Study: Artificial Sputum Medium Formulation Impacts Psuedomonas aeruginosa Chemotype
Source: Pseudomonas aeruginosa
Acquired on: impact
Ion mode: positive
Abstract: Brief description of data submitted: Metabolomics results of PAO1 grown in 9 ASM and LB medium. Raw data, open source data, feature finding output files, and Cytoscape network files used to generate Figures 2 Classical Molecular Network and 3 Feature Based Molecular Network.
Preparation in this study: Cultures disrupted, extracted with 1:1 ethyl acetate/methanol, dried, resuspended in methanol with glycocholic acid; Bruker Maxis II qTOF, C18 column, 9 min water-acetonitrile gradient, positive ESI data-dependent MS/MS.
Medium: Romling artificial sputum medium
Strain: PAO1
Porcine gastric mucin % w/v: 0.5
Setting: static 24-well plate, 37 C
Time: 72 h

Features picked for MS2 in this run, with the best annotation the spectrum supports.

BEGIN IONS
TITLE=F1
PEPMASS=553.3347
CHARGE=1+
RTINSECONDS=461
553.3344 999 C28H50NaO9+ (precursor)
407.2771 314 C22H40NaO5+ (C6H10O4 lost)
211.1299 313 C10H20NaO3+
357.1886 269
408.2791 73
169.0458 50
358.1916 44
187.0576 43 C6H12NaO5+
212.1329 32
409.2845 15
END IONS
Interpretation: Ion C28H50NaO9+, likely [M+Na]+ of C28H50O9; structure open. Class: Fatty Acyls. Estimated probability 0.99.
Structure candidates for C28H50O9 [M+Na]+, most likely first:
- CCCCCCC=CCC(CC(=O)OC(CCCCCCC)CC(=O)O)OC1OC(C)C(O)C(O)C1O (0.12)
- CCCCCCCC=CC(CC(=O)O)OC(=O)CC(CCCCCCC)OC1OC(C)C(O)C(O)C1O (in silico) (0.11)
- other (0.77)

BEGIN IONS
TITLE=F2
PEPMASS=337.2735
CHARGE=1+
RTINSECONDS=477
95.0862 999 C7H11+
81.0704 790 C6H9+
337.2750 609 C21H37O3+ (precursor)
109.1009 373 C8H13+
123.1174 266 C9H15+
121.1024 245
93.0698 227 C7H9+
137.1327 220 C10H17+
133.1004 196 C10H13+
105.0725 189
67.0546 177 C5H7+
83.0858 162 C6H11+
119.0851 154 C9H11+
263.2349 147
END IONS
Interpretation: Ion formula C21H37O3+; adduct and structure open. Estimated probability 1.00.

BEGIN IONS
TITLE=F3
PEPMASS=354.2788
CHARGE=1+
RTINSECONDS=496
354.2784 999 C24H36NO+ (precursor)
172.0751 106 C11H10NO+ (C13H26 lost)
159.0682 62 C10H9NO+•
256.1691 19 C17H22NO+ (C7H14 lost)
173.0831 19 C11H11NO+•
186.0886 11
352.2663 10
160.0743 10
242.1520 9
81.0702 7 C6H9+
228.1395 7
158.0628 6
200.1073 6 C13H14NO+ (C11H22 lost)
257.1722 6
END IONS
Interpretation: Ion C24H36NO+, likely [M+H]+ of C24H35NO; structure open. Class: Quinolines and derivatives. Estimated probability 0.96.
Structure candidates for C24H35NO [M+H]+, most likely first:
- CCCCCCCCC=CCCCCCc1cc(=O)c2ccccc2[nH]1 (in silico) (0.12)
- other (0.88)

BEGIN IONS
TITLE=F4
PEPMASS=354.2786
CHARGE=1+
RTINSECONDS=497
354.2789 999 C24H36NO+ (precursor)
172.0754 113 C11H10NO+ (C13H26 lost)
159.0676 80 C10H9NO+•
173.0810 20
186.0916 20 C12H12NO+ (C12H24 lost)
160.0728 16
352.2651 13
256.1689 9 C17H22NO+ (C7H14 lost)
214.1217 8 C14H16NO+ (C10H20 lost)
200.1064 6 C13H14NO+ (C11H22 lost)
228.1379 6 C15H18NO+ (C9H18 lost)
270.1848 5 C18H24NO+ (C6H12 lost)
242.1555 5
END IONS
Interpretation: Ion C24H36NO+, likely [M+H]+ of C24H35NO; structure open. Class: Quinolines and derivatives. Estimated probability 0.98.
Structure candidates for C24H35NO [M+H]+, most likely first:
- CCCCCCCCC=CCCCCCc1cc(=O)c2ccccc2[nH]1 (in silico) (0.12)
- other (0.88)

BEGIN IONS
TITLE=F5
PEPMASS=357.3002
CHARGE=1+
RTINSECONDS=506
135.1171 999 C10H15+
121.1015 962 C9H13+
265.2526 787 C18H33O+ (C3H8O3 lost)
95.0864 575
339.2901 503 C21H39O3+ (H2O lost)
247.2422 483 C18H31+ (C3H10O4 lost)
93.0711 467
83.0870 452
81.0704 396 C6H9+
97.1017 379 C7H13+
107.0857 311 C8H11+
149.1339 305
111.1185 301
109.1032 253
END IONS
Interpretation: MG 18:1, C21H40O4, [M+H]+ (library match). Compound class: monoacylglycerol.

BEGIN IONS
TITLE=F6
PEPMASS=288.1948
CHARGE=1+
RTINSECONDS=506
288.1953 999 C18H26NO2+ (precursor)
175.0619 222 C10H9NO2+•
188.0697 67 C11H10NO2+ (C7H16 lost)
176.0663 53
186.0546 38
187.0574 34
147.0670 27 C9H9NO+•
286.1802 19
159.0692 17
146.0618 14
189.0778 13
157.0998 12
144.0452 11 C9H6NO+ (C9H20O lost)
131.0854 11 C10H11+ (C8H15NO2 lost)
END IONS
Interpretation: Ion formula C18H26NO2+; adduct and structure open. Class: Quinolines and derivatives. Estimated probability 1.00.

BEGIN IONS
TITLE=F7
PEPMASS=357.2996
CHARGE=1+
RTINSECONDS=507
121.1013 999 C9H13+
135.1171 925 C10H15+
265.2512 693 C18H33O+ (C3H8O3 lost)
97.1026 647
149.1313 624 C11H17+
109.1022 606
247.2402 488
93.0697 431 C7H9+
339.2903 416 C21H39O3+ (H2O lost)
151.1484 377 C11H19+
95.0860 367 C7H11+
107.0866 333
165.1637 291 C12H21+ (C9H20O4 lost)
81.0717 285
END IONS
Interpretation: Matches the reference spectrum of MG 18:1: C21H40O4, ion [M+H]+. (monoacylglycerol)

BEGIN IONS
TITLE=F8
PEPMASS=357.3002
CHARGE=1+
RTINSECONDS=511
121.1007 999 C9H13+
135.1165 910 C10H15+
265.2524 770 C18H33O+ (C3H8O3 lost)
95.0863 683 C7H11+
247.2418 604 C18H31+ (C3H10O4 lost)
339.2892 494 C21H39O3+ (H2O lost)
109.1016 483 C8H13+
97.1024 362
81.0710 354
149.1333 353 C11H17+
83.0862 352 C6H11+
163.1470 306 C12H19+ (C9H22O4 lost)
93.0703 289 C7H9+
107.0859 254 C8H11+
END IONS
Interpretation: MG 18:1, C21H40O4, [M+H]+ (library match). Double-bond position and branching are not determined. Class: monoacylglycerol.

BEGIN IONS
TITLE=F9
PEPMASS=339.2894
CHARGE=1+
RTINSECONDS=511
339.2899 999 C21H39O3+ (precursor)
121.1009 369 C9H13+
95.0860 362 C7H11+
265.2534 355 C18H33O+ (C3H6O2 lost)
149.1333 311
135.1162 248 C10H15+
93.0707 237 C7H9+
81.0703 231 C6H9+
83.0858 224 C6H11+
97.1018 207 C7H13+
107.0853 195 C8H11+
109.1017 172 C8H13+
247.2397 172
79.0549 152 C6H7+
END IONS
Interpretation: Ion formula C21H39O3+; adduct and structure open. Estimated probability 1.00.

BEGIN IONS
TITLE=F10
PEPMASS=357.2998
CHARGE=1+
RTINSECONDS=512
121.1012 999 C9H13+
135.1165 978 C10H15+
265.2523 799 C18H33O+ (C3H8O3 lost)
95.0859 769 C7H11+
149.1324 511 C11H17+
247.2415 503 C18H31+ (C3H10O4 lost)
109.1015 493 C8H13+
97.1016 425 C7H13+
339.2895 394 C21H39O3+ (H2O lost)
83.0869 361
81.0711 344
93.0708 339
107.0862 314 C8H11+
69.0712 246
END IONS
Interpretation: Lipid MG 18:1 (C21H40O4, [M+H]+), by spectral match.

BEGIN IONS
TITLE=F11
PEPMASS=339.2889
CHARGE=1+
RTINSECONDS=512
339.2899 999 C21H39O3+ (precursor)
135.1171 359 C10H15+
81.0709 340
121.1012 324 C9H13+
97.1022 283
83.0857 282 C6H11+
95.0859 281 C7H11+
107.0855 278 C8H11+
109.1015 222 C8H13+
69.0713 214
125.0965 150 C8H13O+
149.1350 131
247.2433 127
111.0811 102 C7H11O+
END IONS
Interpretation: Ion C21H39O3+, likely [M+H-H2O]+ of C21H40O4; structure open. Class: Glycerolipids. Estimated probability 0.93.

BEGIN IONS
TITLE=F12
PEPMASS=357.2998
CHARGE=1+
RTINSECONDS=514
135.1172 999 C10H15+
95.0858 985 C7H11+
121.1016 969 C9H13+
265.2516 830 C18H33O+ (C3H8O3 lost)
247.2416 628 C18H31+ (C3H10O4 lost)
109.1014 593 C8H13+
97.1019 579 C7H13+
81.0709 493
83.0862 492 C6H11+
149.1324 462 C11H17+
339.2893 436 C21H39O3+ (H2O lost)
93.0706 433 C7H9+
107.0859 327 C8H11+
69.0714 275
END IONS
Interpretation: MG 18:1, C21H40O4, [M+H]+ (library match). The chain is known only by its carbons and double bonds.

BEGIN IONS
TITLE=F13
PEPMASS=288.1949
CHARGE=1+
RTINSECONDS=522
288.1951 999 C18H26NO2+ (precursor)
175.0624 208 C10H9NO2+•
176.0667 78
186.0556 49
159.0678 30 C10H9NO+•
188.0740 25
187.0595 21
202.0862 21 C12H12NO2+ (C6H14 lost)
177.0722 17
201.0728 16
147.0652 16
286.1796 15
189.0785 15
162.0545 14 C9H8NO2+ (C9H18 lost)
END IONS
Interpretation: Ion formula C18H26NO2+; adduct and structure open. Class: Quinolines and derivatives. Estimated probability 1.00.

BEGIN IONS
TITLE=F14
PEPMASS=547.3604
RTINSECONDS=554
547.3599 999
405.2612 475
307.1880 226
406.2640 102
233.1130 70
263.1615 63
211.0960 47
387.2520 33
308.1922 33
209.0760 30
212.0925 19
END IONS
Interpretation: Not annotated.

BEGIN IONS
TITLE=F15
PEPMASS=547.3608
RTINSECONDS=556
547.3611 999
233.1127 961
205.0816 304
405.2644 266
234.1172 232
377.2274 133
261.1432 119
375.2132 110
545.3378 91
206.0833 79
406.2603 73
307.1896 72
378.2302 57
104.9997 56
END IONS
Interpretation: Not annotated.

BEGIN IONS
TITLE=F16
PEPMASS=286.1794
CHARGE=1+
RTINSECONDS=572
286.1800 999 C18H24NO2+ (precursor)
175.0623 839 C10H9NO2+•
186.0546 504 C11H8NO2+ (C7H16 lost)
188.0709 228 C11H10NO2+ (C7H14 lost)
146.0596 159 C9H8NO+ (C9H16O lost)
147.0666 138
174.0545 109 C10H8NO2+ (C8H16 lost)
202.0840 90
186.0910 52 C12H12NO+ (C6H12O lost)
189.0765 51
176.0667 45
187.0557 41
130.0641 39 C9H8N+ (C9H16O2 lost)
162.0586 37
END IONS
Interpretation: Ion C18H24NO2+, likely [M+H]+ of C18H23NO2; structure open. Class: Quinolines and derivatives. Estimated probability 0.94.
Structure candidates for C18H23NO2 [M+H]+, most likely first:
- 1-hydroxy-2-(non-1-en-1-yl)quinolin-4-one, CCCCCCCC=Cc1cc(=O)c2ccccc2n1O (0.30)
- CCCCCCCC=Cc1[nH]c2ccccc2c(=O)c1O (in silico) (0.12)
- other (0.58)

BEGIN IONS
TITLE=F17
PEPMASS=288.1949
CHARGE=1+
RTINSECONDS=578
288.1959 999 C18H26NO2+ (precursor)
175.0618 273 C10H9NO2+•
176.0680 51
188.0699 49 C11H10NO2+ (C7H16 lost)
286.1793 32
159.0676 31 C10H9NO+•
187.0558 29
186.0557 24
146.0614 17
203.0923 16
202.0849 16 C12H12NO2+ (C6H14 lost)
172.0759 16 C11H10NO+ (C7H16O lost)
118.0635 14
147.0665 14
END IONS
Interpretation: Ion formula C18H26NO2+; adduct and structure open. Estimated probability 1.00.

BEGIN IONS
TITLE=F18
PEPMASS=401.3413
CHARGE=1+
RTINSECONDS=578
401.3418 999 C27H45O2+ (precursor)
399.3262 629
135.1171 435 C10H15+
137.0591 354 C8H9O2+
383.3334 310
95.0863 249 C7H11+
81.0698 242 C6H9+
175.1136 230
121.1004 220 C9H13+
247.2445 209
173.0945 198
131.0864 174
109.0645 170 C7H9O+
109.1048 149
END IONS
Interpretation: Precursor ion composition C27H45O2+; no structure assigned.

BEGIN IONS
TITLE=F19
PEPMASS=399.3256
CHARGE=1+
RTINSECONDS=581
399.3258 999 C27H43O2+ (precursor)
137.0593 500 C8H9O2+
135.1166 369 C10H15+
247.2418 347 C18H31+ (C9H12O2 lost)
95.0862 260 C7H11+
173.0953 247 C12H13O+
191.1063 171 C12H15O2+
109.0658 159
109.1013 152 C8H13+
149.1341 138
275.2367 129 C19H31O+ (C8H12O lost)
81.0709 126
123.1176 118 C9H15+
121.1005 118 C9H13+
END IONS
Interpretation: Ion formula C27H43O2+; adduct and structure open. Class: Steroids and steroid derivatives. Estimated probability 1.00.
Structure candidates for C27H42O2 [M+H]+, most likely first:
- CC(C)CCCC(C)C1CCC2C3CCC4=CC(=O)C(O)=CC4(C)C3CCC12C (0.09)
- Cholest-4-ene-3,6-dione, (8x,9x,14x)-, CC(C)CCCC(C)C1CCC2C3CC(=O)C4=CC(=O)CCC4(C)C3CCC12C (0.05)
- CC(CCCC(C)(C)O)C1CCC2C3CC=C4CC(=O)C=CC4(C)C3CCC12C (0.04)
- CC(C)CCCC(C)C1CCC2C3CCC45OC4C(=O)C=CC5(C)C3CCC12C (0.04)
- CC(C)CCCC(C)C1CCC2C3CCC4=CC(=O)CC(=O)C4(C)C3CCC12C (in silico) (0.03)
- other (0.75)

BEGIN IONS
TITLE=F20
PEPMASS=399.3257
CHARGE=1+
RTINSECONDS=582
399.3253 999 C27H43O2+ (precursor)
137.0596 407 C8H9O2+
135.1169 277 C10H15+
247.2424 270 C18H31+ (C9H12O2 lost)
109.1012 226 C8H13+
95.0863 181 C7H11+
149.1321 180 C11H17+
191.1067 173 C12H15O2+
173.0958 172 C12H13O+
123.1173 162 C9H15+
107.0855 147 C8H11+
163.1477 134 C12H19+
121.1016 131 C9H13+
109.0650 113 C7H9O+
END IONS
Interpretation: Ion formula C27H43O2+; adduct and structure open. Class: Steroids and steroid derivatives. Estimated probability 1.00.
Structure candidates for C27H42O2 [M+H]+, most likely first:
- CC(C)CCCC(C)C1CCC2C3CCC4=CC(=O)C(O)=CC4(C)C3CCC12C (0.09)
- Cholest-4-ene-3,6-dione, (8x,9x,14x)-, CC(C)CCCC(C)C1CCC2C3CC(=O)C4=CC(=O)CCC4(C)C3CCC12C (0.05)
- CC(CCCC(C)(C)O)C1CCC2C3CC=C4CC(=O)C=CC4(C)C3CCC12C (0.04)
- CC(C)CCCC(C)C1CCC2C3CCC45OC4C(=O)C=CC5(C)C3CCC12C (0.04)
- CC(C)CCCC(C)C1CCC2C3CCC4=CC(=O)CC(=O)C4(C)C3CCC12C (in silico) (0.03)
- other (0.75)

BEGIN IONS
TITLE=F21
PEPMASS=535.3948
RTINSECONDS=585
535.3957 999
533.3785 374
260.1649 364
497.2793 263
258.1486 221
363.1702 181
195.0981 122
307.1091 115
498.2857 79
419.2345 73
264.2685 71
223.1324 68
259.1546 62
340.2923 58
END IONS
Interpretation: Unassigned.

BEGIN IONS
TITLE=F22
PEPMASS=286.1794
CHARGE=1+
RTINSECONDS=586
286.1796 999 C18H24NO2+ (precursor)
175.0624 637 C10H9NO2+•
186.0538 511 C11H8NO2+ (C7H16 lost)
174.0536 219
146.0597 155 C9H8NO+ (C9H16O lost)
176.0690 138
188.0699 109 C11H10NO2+ (C7H14 lost)
147.0713 106
201.0764 72
187.0583 60
202.0862 59 C12H12NO2+ (C6H12 lost)
189.0772 51
130.0641 41 C9H8N+ (C9H16O2 lost)
200.0675 40
END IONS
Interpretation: Ion C18H24NO2+, likely [M+H]+ of C18H23NO2; structure open. Class: Quinolines and derivatives. Estimated probability 0.94.
Structure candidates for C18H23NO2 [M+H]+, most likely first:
- 1-hydroxy-2-(non-1-en-1-yl)quinolin-4-one, CCCCCCCC=Cc1cc(=O)c2ccccc2n1O (0.30)
- CCCCCCCC=Cc1[nH]c2ccccc2c(=O)c1O (in silico) (0.12)
- other (0.58)

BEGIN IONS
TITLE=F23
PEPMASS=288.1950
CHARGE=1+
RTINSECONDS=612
288.1950 999 C18H26NO2+ (precursor)
175.0625 266 C10H9NO2+•
188.0702 84 C11H10NO2+ (C7H16 lost)
189.0776 49 C11H11NO2+•
186.0542 48
176.0679 43
286.1800 25
187.0580 23
147.0684 17
146.0597 12 C9H8NO+ (C9H18O lost)
177.0723 12
202.0855 12 C12H12NO2+ (C6H14 lost)
159.0646 11
172.0738 11
END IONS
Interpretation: Ion formula C18H26NO2+; adduct and structure open. Class: Quinolines and derivatives. Estimated probability 1.00.

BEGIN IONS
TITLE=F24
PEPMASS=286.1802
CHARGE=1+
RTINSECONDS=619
286.1794 999 C18H24NO2+ (precursor)
175.0624 536 C10H9NO2+•
186.0553 364 C11H8NO2+ (C7H16 lost)
188.0692 173
202.0864 107 C12H12NO2+ (C6H12 lost)
146.0594 101 C9H8NO+ (C9H16O lost)
176.0702 93 C10H10NO2+ (C8H14 lost)
147.0667 90 C9H9NO+•
174.0550 50 C10H8NO2+ (C8H16 lost)
187.0583 39
198.0889 34
200.0725 32
214.0818 31
201.0768 29
END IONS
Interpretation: Ion C18H24NO2+, likely [M+H]+ of C18H23NO2; structure open. Class: Quinolines and derivatives. Estimated probability 0.94.
Structure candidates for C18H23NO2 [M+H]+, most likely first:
- 1-hydroxy-2-(non-1-en-1-yl)quinolin-4-one, CCCCCCCC=Cc1cc(=O)c2ccccc2n1O (0.30)
- CCCCCCCC=Cc1[nH]c2ccccc2c(=O)c1O (in silico) (0.12)
- other (0.58)

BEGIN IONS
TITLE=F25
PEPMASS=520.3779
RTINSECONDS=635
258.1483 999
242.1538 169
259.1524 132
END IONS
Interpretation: Unknown.

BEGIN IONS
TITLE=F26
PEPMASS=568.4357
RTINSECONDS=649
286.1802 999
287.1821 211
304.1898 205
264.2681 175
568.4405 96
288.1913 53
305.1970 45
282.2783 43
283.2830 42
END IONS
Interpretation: No annotation.

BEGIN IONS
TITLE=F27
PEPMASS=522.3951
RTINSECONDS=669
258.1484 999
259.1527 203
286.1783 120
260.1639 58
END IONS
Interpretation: Unknown.

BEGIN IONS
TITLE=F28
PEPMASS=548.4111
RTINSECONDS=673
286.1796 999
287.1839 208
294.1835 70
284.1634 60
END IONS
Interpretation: Unknown.

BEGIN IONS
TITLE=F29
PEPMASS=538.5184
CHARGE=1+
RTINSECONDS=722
264.2670 999 C18H34N+
265.2703 190
282.2796 161 C18H36NO+
252.2668 129
END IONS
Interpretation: Lipid: Cer 18:1;O2/16:0 (C34H67NO3, [M+H]+).

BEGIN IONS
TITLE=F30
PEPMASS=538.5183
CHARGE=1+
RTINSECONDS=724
264.2675 999 C18H34N+
265.2726 183
282.2787 163 C18H36NO+
252.2672 75 C17H34N+
253.2689 61
520.5114 44
521.5115 42
END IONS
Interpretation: Fragments are those of a ceramide. Mass fits Cer 18:1;O2/16:0, C34H67NO3, as [M+H]+.
